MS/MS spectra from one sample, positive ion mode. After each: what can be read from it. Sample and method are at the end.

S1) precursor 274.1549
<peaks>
67.055 (2%) C5H7+
84.081 (3%) C5H10N+ loss of C10H10N2O2
91.054 (10%) C7H7+ loss of C8H13N3O2
95.085 (5%) C7H11+ loss of C8H9N3O2
105.070 (11%) C8H9+ loss of C7H11N3O2
107.085 (16%) C8H11+ loss of C7H9N3O2
119.049 (3%) C8H7O+ loss of C7H13N3O
133.064 (5%) C9H9O+ loss of C6H11N3O
137.059 (6%) C8H9O2+ loss of C7H11N3
148.050 (3%) C7H6N3O+ loss of C8H14O
149.058 (5%) C7H7N3O+•
150.066 (25%) C7H8N3O+ loss of C8H12O
151.075 (8%) C9H11O2+ loss of C6H9N3
161.059 (4%) C10H9O2+ loss of C5H11N3
179.070 (9%)
197.081 (8%)
228.105 (3%)
244.144 (15%) C14H18N3O+ loss of CH2O
256.101 (5%)
256.144 (26%) C15H18N3O+ loss of H2O
257.084 (3%)
274.155 (100%) precursor
</peaks>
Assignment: Ion C15H20N3O2+, likely [M+H]+ of C15H19N3O2; structure open. It comes off at 139 s.
Candidates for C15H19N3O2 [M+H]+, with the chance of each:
12% O=c1[nH]c2ccc(NC3CCOC34CCCC4)cc2[nH]1 (in silico)
3% CC1(C)C(Nc2ccc3[nH]c(=O)[nH]c3c2)C2CCOC21
85% not listed

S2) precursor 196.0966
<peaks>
94.065 (7%) C6H8N+ loss of C4H6O3
113.964 (16%)
122.060 (8%) C7H8NO+ loss of C3H6O2
126.066 (10%)
136.075 (19%) C8H10NO+ loss of C2H4O2
138.099 (4%)
142.984 (5%)
150.055 (54%) C8H8NO2+ loss of C2H6O
150.091 (7%) C9H12NO+ loss of CH2O2
152.070 (11%) C8H10NO2+ loss of C2H4O
154.085 (4%)
160.076 (6%) C10H10NO+ loss of 2 H2O
164.070 (4%) C9H10NO2+ loss of CH4O
168.065 (82%) C8H10NO3+ loss of C2H4
178.086 (100%) C10H12NO2+ loss of H2O
196.097 (62%) precursor
</peaks>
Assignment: Ion C10H14NO3+, likely [M+H]+ of C10H13NO3; structure open. It comes off at 154 s.

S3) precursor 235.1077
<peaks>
147.091 (19%) C9H11N2+ loss of C3H4O3
161.107 (5%) C10H13N2+ loss of C2H2O3
173.071 (5%) C10H9N2O+ loss of C2H6O2
189.102 (17%) C11H13N2O+ loss of CH2O2
191.081 (73%) C10H11N2O2+ loss of C2H4O
217.097 (92%) C12H13N2O2+ loss of H2O
235.107 (100%) precursor
</peaks>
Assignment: Composition C12H15N2O3+; not identified further. It comes off at 172 s.

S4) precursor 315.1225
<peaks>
102.091 (6%)
123.044 (100%) C7H7O2+ loss of C11H12O3
137.059 (24%) C8H9O2+ loss of C10H10O3
149.060 (13%) C9H9O2+ loss of C9H10O3
161.059 (10%) C10H9O2+ loss of C8H10O3
175.076 (6%) C11H11O2+ loss of C7H8O3
177.054 (5%) C10H9O3+ loss of C8H10O2
187.075 (9%) C12H11O2+ loss of C6H8O3
193.138 (8%)
251.071 (4%) C16H11O3+ loss of C2H8O2
268.074 (5%)
279.101 (12%) C18H15O3+ loss of 2 H2O
285.111 (5%)
287.074 (5%)
297.112 (44%) C18H17O4+ loss of H2O
</peaks>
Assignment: Ion C18H19O5+, likely [M+H]+ of C18H18O5; structure open. It comes off at 147 s.

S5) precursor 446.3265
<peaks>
70.065 (2%) C4H8N+
135.080 (44%) C9H11O+
164.107 (6%) C10H14NO+
283.096 (2%)
398.307 (2%)
416.315 (3%) C26H42NO3+ loss of CH2O
428.316 (5%) C27H42NO3+ loss of H2O
446.326 (100%) precursor
</peaks>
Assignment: Composition C27H44NO4+; not identified further. It comes off at 165 s.

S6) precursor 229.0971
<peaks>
70.065 (6%) C4H8N+ loss of C9H5NO2
182.083 (7%) C12H10N2+•
183.091 (68%) C12H11N2+ loss of CH2O2
188.070 (10%) C11H10NO2+ loss of C2H3N
211.087 (25%) C13H11N2O+ loss of H2O
229.097 (100%) precursor
</peaks>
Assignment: Ion C13H13N2O2+, likely [M+H]+ of C13H12N2O2; structure open. It comes off at 137 s.
Candidates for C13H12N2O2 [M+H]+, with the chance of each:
20% 1,4,5,10-tetrahydrophenazine-1-carboxylic acid, O=C(O)C1C=CCC2=C1Nc1ccccc1N2
4% 2-(4,9-dihydro-3H-pyrido[3,4-b]indol-1-yl)acetic acid, O=C(O)CC1=NCCc2c1[nH]c1ccccc21
3% CC1=NC(C(=O)O)Cc2c1[nH]c1ccccc21
73% not listed

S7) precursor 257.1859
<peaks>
56.050 (16%) C3H6N+
70.065 (28%) C4H8N+ loss of C9H17NO3
72.081 (4%) C4H10N+ loss of C9H15NO3
81.070 (6%) C6H9+ loss of C7H16N2O3
84.081 (6%) C5H10N+ loss of C8H15NO3
86.097 (4%) C5H12N+ loss of C8H13NO3
102.091 (11%) C5H12NO+ loss of C8H13NO2
105.070 (5%) C8H9+ loss of C5H16N2O3
112.112 (69%) C7H14N+ loss of C6H11NO3
123.117 (6%) C9H15+ loss of C4H10N2O3
127.086 (6%) C6H11N2O+ loss of C7H14O2
144.102 (100%) C7H14NO2+ loss of C6H11NO
183.149 (10%) C10H19N2O+ loss of C3H6O2
193.139 (5%)
197.132 (8%)
199.111 (4%)
211.147 (7%)
239.144 (5%)
257.182 (24%)
</peaks>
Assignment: Composition C13H25N2O3+; not identified further. It comes off at 162 s.

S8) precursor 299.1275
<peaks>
84.081 (8%)
123.044 (10%)
149.060 (4%)
155.085 (7%) C12H11+ loss of C6H8O4
167.086 (6%) C13H11+ loss of C5H8O4
171.117 (4%)
175.075 (5%) C11H11O2+ loss of C7H8O2
179.085 (9%) C14H11+ loss of C4H8O4
180.094 (4%)
181.101 (9%) C14H13+ loss of C4H6O4
194.108 (10%) C15H14+•
195.117 (7%) C15H15+ loss of C3H4O4
207.116 (12%) C16H15+ loss of C2H4O4
209.132 (100%) C16H17+ loss of C2H2O4
225.127 (7%) C16H17O+ loss of C2H2O3
237.127 (13%) C17H17O+ loss of CH2O3
253.122 (23%) C17H17O2+ loss of CH2O2
255.138 (6%) C17H19O2+ loss of CO2
271.133 (20%) C17H19O3+ loss of CO
</peaks>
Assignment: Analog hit: Gibberellin A4&A7 | C=C1CC23CC1CCC2C12C=CC(O)C(C)(C(=O)O1)C2C3C(=O)O | [M+H-H2O]+ | delta -14.0157 | -CH2. Ion formula C18H19O4+. The scaffold is a hypothesis. It comes off at 153 s.

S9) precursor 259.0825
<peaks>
170.071 (3%) C10H8N3+ loss of C2H3NO3
188.082 (14%) C10H10N3O+ loss of C2HNO2
214.061 (2%) C11H8N3O2+ loss of CH3NO
216.077 (3%) C11H10N3O2+ loss of HNCO
231.087 (1%) C11H11N4O2+ loss of CO
232.071 (14%) C11H10N3O3+ loss of HCN
234.087 (1%)
241.072 (1%) C12H9N4O2+ loss of H2O
259.082 (100%) precursor
</peaks>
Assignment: Ion C12H11N4O3+, likely [M+H]+ of C12H10N4O3; structure open. Class: Pteridines and derivatives. It comes off at 142 s.
Candidates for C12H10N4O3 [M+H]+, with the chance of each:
10% 8-methoxy-7-methyl-1H-benzo[g]pteridine-2,4-dione, COc1cc2nc3[nH]c(=O)[nH]c(=O)c3nc2cc1C
7% 11-hydroxylumichrome, Cc1cc2nc3[nH]c(=O)[nH]c(=O)c3nc2cc1CO
83% not listed

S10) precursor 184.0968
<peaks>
110.060 (28%) C6H8NO+ loss of C3H6O2
122.096 (4%) C8H12N+ loss of CH2O3
124.076 (100%) C7H10NO+ loss of C2H4O2
138.091 (28%) C8H12NO+ loss of CH2O2
166.086 (23%) C9H12NO2+ loss of H2O
184.097 (58%) precursor
</peaks>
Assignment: Ion C9H14NO3+, likely [M+H]+ of C9H13NO3; structure open. It comes off at 146 s.
Candidates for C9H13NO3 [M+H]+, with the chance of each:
7% CC1(C)OC(=O)C2C(=O)NCCC21
4% O=C(O)CC12CCCN1C(=O)CC2 (in silico)
89% not listed

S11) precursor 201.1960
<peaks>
69.070 (5%) C5H9+ loss of C6H16N2O
71.086 (12%) C5H11+ loss of C6H14N2O
86.096 (100%) C5H12N+ loss of C6H13NO
99.081 (9%) C6H11O+ loss of C5H14N2
103.123 (9%) C5H15N2+ loss of C6H10O
131.085 (5%)
145.101 (11%)
159.117 (7%)
167.028 (10%)
183.150 (5%)
184.169 (40%) C11H22NO+ loss of NH3
201.196 (63%) precursor
</peaks>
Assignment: C11H24N2O, [M+H]+: NCCCCCNC(=O)CCCCC or an isomer (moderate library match). It comes off at 139 s.

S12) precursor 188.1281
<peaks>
100.076 (100%) C5H10NO+ loss of C4H8O2
116.059 (5%)
118.065 (8%) C8H8N+ loss of CH10O3
129.091 (7%) C7H13O2+ loss of C2H5NO
144.080 (4%)
146.059 (25%)
170.061 (4%)
</peaks>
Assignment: Ion C9H18NO3+, likely [M+H]+ of C9H17NO3; structure open. It comes off at 159 s.

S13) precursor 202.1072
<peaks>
57.070 (23%) C4H9+ loss of C5H7NO4
69.070 (25%) C5H9+ loss of C4H7NO4
72.045 (63%) C3H6NO+ loss of C6H10O3
73.029 (47%) C3H5O2+ loss of C6H11NO2
85.065 (17%) C5H9O+ loss of C4H7NO3
86.096 (38%) C5H12N+ loss of C4H4O4
87.080 (14%) C5H11O+ loss of C4H5NO3
95.049 (17%) C6H7O+ loss of C3H9NO3
98.024 (51%) C4H4NO2+ loss of C5H12O2
100.039 (20%) C4H6NO2+ loss of C5H10O2
103.075 (12%) C5H11O2+ loss of C4H5NO2
116.034 (92%) C4H6NO3+ loss of C5H10O
124.075 (62%) C7H10NO+ loss of C2H6O3
130.065 (34%)
142.086 (56%) C7H12NO2+ loss of C2H4O2
146.060 (17%)
160.076 (49%)
160.097 (82%) C7H14NO3+ loss of C2H2O
174.055 (23%)
174.112 (27%) C8H16NO3+ loss of CO
184.097 (67%) C9H14NO3+ loss of H2O
202.107 (100%) precursor
</peaks>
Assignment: Putatively pantothenic acid (C9H17NO5, [M+H-H2O]+): CC(C)(CO)C(O)C(=O)NCCC(=O)O. It comes off at 155 s.

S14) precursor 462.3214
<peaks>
105.070 (5%) C8H9+
135.080 (100%) C9H11O+
164.107 (9%) C10H14NO+
462.320 (41%) precursor
</peaks>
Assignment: Best ion formula, uncertain: C27H44NO5+. It comes off at 163 s.

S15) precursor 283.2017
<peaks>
81.070 (5%) C6H9+
82.065 (74%) C5H8N+
84.081 (100%) C5H10N+ loss of C10H17NO3
98.060 (10%) C5H8NO+ loss of C10H19NO2
130.086 (25%) C6H12NO2+ loss of C9H15NO
154.122 (10%) C9H16NO+ loss of C6H11NO2
156.138 (7%) C9H18NO+ loss of C6H9NO2
177.126 (9%) C12H17O+ loss of C3H10N2O2
202.158 (8%) C14H20N+ loss of CH7NO3
219.186 (29%) C14H23N2+ loss of CH2O2 + H2O
237.196 (51%) C14H25N2O+ loss of CH2O2
283.202 (49%) precursor
</peaks>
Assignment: Composition C15H27N2O3+; not identified further. It comes off at 180 s.

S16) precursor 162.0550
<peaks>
52.934 (1%)
79.054 (6%) C6H7+ loss of C3HNO2
84.960 (4%)
106.065 (26%) C7H8N+ loss of C2O2
116.049 (2%) C8H6N+ loss of CH2O2
119.036 (2%)
124.996 (2%)
134.060 (19%) C8H8NO+ loss of CO
137.047 (9%) C7H7NO2+•
138.038 (2%)
139.982 (2%)
162.055 (100%) precursor
</peaks>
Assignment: Composition C9H8NO2+; not identified further. It comes off at 134 s.
Candidates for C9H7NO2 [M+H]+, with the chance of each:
41% 1-Methylisatin, CN1C(=O)C(=O)c2ccccc21
3% Cn1c2occc2c2ccoc21
56% not listed

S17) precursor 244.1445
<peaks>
95.060 (100%) C5H7N2+ loss of C9H11NO
105.070 (11%) C8H9+ loss of C6H9N3O
112.087 (55%) C5H10N3+ loss of C9H8O
226.134 (9%) C14H16N3+ loss of H2O
244.144 (57%) precursor
</peaks>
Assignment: Ion C14H18N3O+, likely [M+H]+ of C14H17N3O; structure open. Class: Fatty Acyls. It comes off at 125 s.

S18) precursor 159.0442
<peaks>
55.935 (10%)
103.054 (61%) C8H7+ loss of C2O2
117.070 (5%)
128.950 (10%)
131.049 (100%) C9H7O+ loss of CO
131.085 (7%)
135.945 (6%)
146.961 (7%)
153.956 (4%)
159.044 (53%) precursor
</peaks>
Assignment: Composition C10H7O2+; not identified further. It comes off at 138 s.
Candidates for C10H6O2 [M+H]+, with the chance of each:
21% 1,2-Naphthoquinone, O=C1C=Cc2ccccc2C1=O
7% 1,4-Naphthoquinone, O=C1C=CC(=O)c2ccccc21
5% 3-methylideneindene-1,2-dione, C=C1C(=O)C(=O)c2ccccc21
67% not listed

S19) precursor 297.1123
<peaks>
123.044 (73%) C7H7O2+ loss of C11H10O2
145.065 (12%) C10H9O+ loss of C8H8O3
149.060 (33%) C9H9O2+ loss of C9H8O2
159.081 (3%) C11H11O+ loss of C7H6O3
161.060 (16%) C10H9O2+ loss of C8H8O2
187.075 (33%) C12H11O2+ loss of C6H6O2
209.096 (5%) C15H13O+ loss of C3H4O3
223.112 (3%) C16H15O+ loss of C2H2O3
227.106 (5%) C15H15O2+ loss of C3H2O2
237.091 (6%) C16H13O2+ loss of C2H4O2
251.106 (8%) C17H15O2+ loss of CH2O2
255.101 (6%) C16H15O3+ loss of C2H2O
261.091 (5%) C18H13O2+ loss of 2 H2O
279.101 (70%) C18H15O3+ loss of H2O
297.112 (100%) precursor
</peaks>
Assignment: Composition C18H17O4+; not identified further. It comes off at 160 s.

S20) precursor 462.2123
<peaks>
105.070 (5%) C8H9+
135.080 (100%) C9H11O+
164.107 (12%) C10H14NO+
462.212 (33%) precursor
</peaks>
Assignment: Best ion formula, uncertain: C24H32NO8+. This ion alone may not settle the call. It comes off at 165 s.

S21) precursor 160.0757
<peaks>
53.012 (1%)
72.081 (2%)
72.937 (2%)
113.963 (10%)
115.054 (2%) C9H7+ loss of CH3NO
117.057 (5%) C8H7N+•
118.064 (3%) C8H8N+ loss of C2H2O
131.974 (7%)
132.081 (7%) C9H10N+ loss of CO
142.065 (5%) C10H8N+ loss of H2O
145.052 (35%) C9H7NO+•
160.075 (100%) precursor
</peaks>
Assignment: Ion C10H10NO+, likely [M+H]+ of C10H9NO; structure open. It comes off at 134 s.

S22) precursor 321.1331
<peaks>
143.085 (5%) C11H11+ loss of C6H10O6
181.101 (7%) C14H13+ loss of C3H8O6
183.116 (12%) C14H15+ loss of C3H6O6
185.133 (5%) C14H17+ loss of C3H4O6
187.111 (11%) C13H15O+ loss of C4H6O5
195.116 (5%) C15H15+ loss of C2H6O6
201.127 (8%) C14H17O+ loss of C3H4O5
211.111 (14%) C15H15O+ loss of C2H6O5
213.126 (9%) C15H17O+ loss of C2H4O5
229.122 (18%) C15H17O2+ loss of C2H4O4
239.106 (30%) C16H15O2+ loss of CH6O4
257.117 (100%) C16H17O3+ loss of CH2O2 + H2O
275.127 (14%) C16H19O4+ loss of CH2O2
285.110 (6%)
303.122 (83%) C17H19O5+ loss of H2O
321.134 (5%) precursor
</peaks>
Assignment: Ion C17H21O6+, likely [M+H]+ of C17H20O6; structure open. It comes off at 152 s.
Candidates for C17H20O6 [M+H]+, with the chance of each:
7% CC12C(=O)OC3CC4=C(O)C(=O)CCC4C4(CCC1(O)OC4)C32
4% CCC1OC(=O)C2=C1CC1OC(=O)C3(C)C(O)C4OC4C2(C)C13
89% not listed

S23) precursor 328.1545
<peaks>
67.010 (2%)
72.081 (2%) C4H10N+
86.096 (3%) C5H12N+
136.076 (4%) C8H10NO+ loss of C11H12O3
151.039 (3%) C8H7O3+ loss of C11H15NO
165.091 (7%) C10H13O2+ loss of C9H9NO2
167.158 (2%)
205.858 (2%)
220.035 (2%)
222.779 (2%)
310.144 (2%) C19H20NO3+ loss of H2O
312.124 (15%) C18H18NO4+ loss of CH4
313.130 (16%) C18H19NO4+•
328.154 (100%) precursor
</peaks>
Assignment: Composition C19H22NO4+; not identified further. It comes off at 158 s.
Candidates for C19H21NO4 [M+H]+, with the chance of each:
7% COc1cc2c(cc1OC)C1CC(=O)C3=C(CCCC3=O)N1CC2
7% COc1ccc(C2=NCCc3cc(OC)c(OC)cc32)cc1OC
6% COc1cc2c(cc1OC)C1CCc3cc(O)c(O)cc3N1CC2 (in silico)
80% not listed

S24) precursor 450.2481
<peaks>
105.070 (5%) C8H9+
135.080 (100%) C9H11O+
164.107 (11%) C10H14NO+
450.248 (49%) precursor
</peaks>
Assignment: Best formula C24H35NO7 as [M+H]+; not identified further. It comes off at 176 s.

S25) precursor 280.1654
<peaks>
191.081 (11%) C10H11N2O2+ loss of C4H11NO
217.097 (21%) C12H13N2O2+ loss of C2H9NO
235.107 (100%) C12H15N2O3+ loss of C2H7N
</peaks>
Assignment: Best ion formula, uncertain: C14H22N3O3+. It comes off at 174 s.

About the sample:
Source given for the study: environmental samples
Mass spectrometer: Q Exactive
Method: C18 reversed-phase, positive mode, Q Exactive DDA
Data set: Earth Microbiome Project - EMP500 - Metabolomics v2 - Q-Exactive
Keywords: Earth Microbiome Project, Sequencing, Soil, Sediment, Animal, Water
